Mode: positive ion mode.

{"id": 1, "precursor": 627.2702, "precursorCharge": "1+", "mz": [314.1386,177.0545,315.1418,178.0584,121.0652], "rel_int": [1.000,0.573,0.193,0.056,0.054], "label": ["C18H20NO4+","C10H9O3+","","","C8H9O+"]}
Assignment: Ion formula C36H39N2O8+; adduct and structure open. Class: Phenols. It comes off at 267 s.

{"id": 2, "precursor": 344.1497, "precursorCharge": "1+", "mz": [177.0545,145.0278,151.0747,135.0418,149.0243,149.0584,342.1328,310.2400,187.0731,215.0706,175.0388,178.0581,117.0340,119.0508,137.0465,164.1079,342.2651,292.2300], "rel_int": [1.000,0.738,0.186,0.182,0.172,0.127,0.122,0.117,0.096,0.085,0.084,0.082,0.077,0.074,0.067,0.067,0.063,0.049], "label": ["C10H9O3+","C9H5O2+","C9H11O2+","","","","","","","C13H11O3+","C10H7O3+","","C8H5O+","","","","",""]}
Assignment: Ion formula C19H22NO5+; adduct and structure open. Class: Cinnamic acids and derivatives. It comes off at 272 s.

{"id": 3, "precursor": 302.1389, "precursorCharge": "1+", "mz": [188.0470,131.0487,135.0437,161.0605,187.0382,217.0494,189.0547,153.1386,149.0222,138.0904,159.0436,273.1361,274.1448,112.0758,302.1402,137.0450,86.0963,187.1249], "rel_int": [1.000,0.816,0.574,0.572,0.571,0.558,0.520,0.463,0.453,0.406,0.401,0.332,0.329,0.286,0.251,0.234,0.226,0.213], "label": ["C11H8O3+•","C9H7O+","C8H7O2+","C10H9O2+","C11H7O3+","C12H9O4+ loss of C5H11N","C11H9O3+","","","C8H12NO+","C10H7O2+","C16H19NO3+•","","C6H10NO+","C17H20NO4+ (precursor)","","C5H12N+",""]}
Assignment: C17H20NO4+; most likely C17H19NO4 as [M+H]+. No structure assigned. It comes off at 277 s.
Possible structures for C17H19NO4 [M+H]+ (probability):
- 0.11 O=C(C=CC1OC1c1ccc2c(c1)OCO2)N1CCCCC1 (in silico)
- 0.89 other

{"id": 4, "precursor": 414.1530, "precursorCharge": "1+", "mz": [324.1206,325.1229,137.0458,412.2995,114.0643,412.2422,112.1123,110.0680,326.1285,342.1274,253.1842,156.1390,165.0923,411.2393,400.2239,156.0790], "rel_int": [1.000,0.205,0.113,0.080,0.075,0.074,0.071,0.067,0.065,0.065,0.057,0.048,0.048,0.048,0.045,0.043], "label": ["C17H19NNaO4+ loss of C3H6O3","","","","","","C7H14N+","","","","","C9H18NO+","","","","C9H11NNa+"]}
Assignment: Ion formula C20H25NNaO7+; adduct and structure open. Another ion of the same compound would help confirm this. It comes off at 277 s.

{"id": 5, "precursor": 346.1652, "precursorCharge": "1+", "mz": [151.0389,135.0435,196.1331,112.0754,86.0966,330.1699,123.0438,149.0233,201.0545,149.0603,93.0340,127.0993,152.0436,227.0692,197.1352,164.1057,150.1295,199.0765], "rel_int": [1.000,0.867,0.729,0.404,0.330,0.270,0.169,0.154,0.153,0.140,0.122,0.102,0.102,0.088,0.087,0.076,0.072,0.067], "label": ["C8H7O3+","C8H7O2+","C11H18NO2+","C6H10NO+","C5H12N+","","C7H7O2+","C8H5O3+","C12H9O3+","C9H9O2+","C6H5O+","","","C14H11O3+","","","",""]}
Assignment: C19H24NO5+; most likely C19H23NO5 as [M+H]+. No structure assigned. It comes off at 278 s.
Possible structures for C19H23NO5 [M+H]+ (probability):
- 0.17 O=C(C=CC=CC(O)C(O)c1ccc2c(c1)OCO2)N1CCCCC1 (in silico)
- 0.83 other

{"id": 6, "precursor": 328.1550, "precursorCharge": "1+", "mz": [135.0437,227.0687,86.0968,112.0767,136.0471,199.0783,137.0463,169.0645,149.0597,149.0251,201.0579], "rel_int": [1.000,0.127,0.090,0.089,0.069,0.068,0.068,0.059,0.054,0.045,0.041], "label": ["C8H7O2+","","C5H12N+","","","","","C12H9O+","C9H9O2+","",""]}
Assignment: Ion formula C19H22NO4+; adduct and structure open. It comes off at 279 s.

{"id": 7, "precursor": 330.1705, "precursorCharge": "1+", "mz": [135.0439,149.0600,149.0230,164.1075,157.0640,215.0703,187.0746,201.0545,330.1684,129.0714,137.0458,86.0965,112.0754,136.0482,185.0575,114.0668,227.0702,197.0586], "rel_int": [1.000,0.444,0.443,0.319,0.247,0.167,0.164,0.158,0.158,0.146,0.143,0.133,0.124,0.114,0.109,0.102,0.092,0.089], "label": ["C8H7O2+","C9H9O2+","C8H5O3+","C10H14NO+","C11H9O+","C13H11O3+","C12H11O2+","C12H9O3+","C19H24NO4+ (precursor)","","","C5H12N+","C6H10NO+","","","","C14H11O3+",""]}
Assignment: C19H24NO4+; most likely C19H23NO4 as [M+H]+. No structure assigned. Class: Benzodioxoles. It comes off at 280 s.

{"id": 8, "precursor": 332.1862, "precursorCharge": "1+", "mz": [135.0439,201.0905,86.0963,332.1843,149.0596,171.0813,229.0874,125.0592,202.0962,137.0471,136.0461,105.0350,168.1377,173.0604,172.0853,181.0653,316.2270,187.0760], "rel_int": [1.000,0.951,0.672,0.373,0.331,0.297,0.192,0.115,0.115,0.107,0.092,0.090,0.085,0.080,0.061,0.057,0.054,0.053], "label": ["C8H7O2+","C13H13O2+","C5H12N+","C19H26NO4+ (precursor)","C9H9O2+","C12H11O+","","C7H9O2+","","","","","C10H18NO+","C11H9O2+","","C13H9O+","","C12H11O2+"]}
Assignment: Ion formula C19H26NO4+; adduct and structure open. Class: Benzodioxoles. It comes off at 288 s.

{"id": 9, "precursor": 350.1970, "precursorCharge": "1+", "mz": [201.0908,135.0439,86.0966,332.1861,229.0852,171.0805,202.0934,201.0572,125.0590,97.0645,333.1900,173.0600,136.0475,149.0591,181.0656,211.0731,79.0540,199.0753], "rel_int": [1.000,0.969,0.676,0.456,0.292,0.291,0.133,0.093,0.083,0.081,0.080,0.073,0.071,0.067,0.064,0.055,0.055,0.051], "label": ["C13H13O2+","C8H7O2+","C5H12N+","C19H26NO4+ loss of H2O","","C12H11O+","","","C7H9O2+","C6H9O+","","C11H9O2+","","C9H9O2+","C13H9O+","","C6H7+",""]}
Assignment: C19H28NO5+; most likely C19H27NO5 as [M+H]+. No structure assigned. Class: Benzodioxoles. It comes off at 288 s.
Possible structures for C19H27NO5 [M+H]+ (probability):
- 0.19 O=C(CCCCC(O)C(O)c1ccc2c(c1)OCO2)N1CCCCC1 (in silico)
- 0.81 other

{"id": 10, "precursor": 262.1439, "precursorCharge": "1+", "mz": [177.0546,145.0282,117.0341,149.0599,262.1432,146.0314,178.0589,134.0373], "rel_int": [1.000,0.838,0.203,0.146,0.131,0.072,0.071,0.058], "label": ["C10H9O3+ loss of C5H11N","C9H5O2+","C8H5O+","C9H9O2+","C15H20NO3+ (precursor)","","",""]}
Assignment: Ion formula C15H20NO3+; adduct and structure open. Class: Cinnamic acids and derivatives. It comes off at 290 s.

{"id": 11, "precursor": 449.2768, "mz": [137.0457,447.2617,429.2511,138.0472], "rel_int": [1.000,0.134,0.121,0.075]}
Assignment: Not annotated. It comes off at 295 s.

{"id": 12, "precursor": 295.2273, "precursorCharge": "1+", "mz": [151.1116,277.2166,95.0844,147.1176,93.0704,119.0852,165.1279,121.1010,107.0857,109.1011,81.0705,133.1017,79.0547,105.0699,125.0955,163.1112,97.1009,135.1170], "rel_int": [1.000,0.546,0.519,0.515,0.504,0.483,0.432,0.427,0.410,0.384,0.377,0.366,0.333,0.331,0.321,0.277,0.264,0.258], "label": ["C10H15O+","C18H29O2+ loss of H2O","","C11H15+","C7H9+","C9H11+","C11H17O+","C9H13+","C8H11+","C8H13+","C6H9+","C10H13+","C6H7+","C8H9+","C8H13O+","C11H15O+","C7H13+","C10H15+"]}
Assignment: Ion formula C18H31O3+; adduct and structure open. It comes off at 311 s.

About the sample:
Source given for the study: food metagenome
Instrument: maXis
Material: food and beverage
Method: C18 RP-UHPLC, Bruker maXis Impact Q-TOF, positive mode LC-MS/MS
Extract: ethanol
Study: Global Foodomics dataset 3500
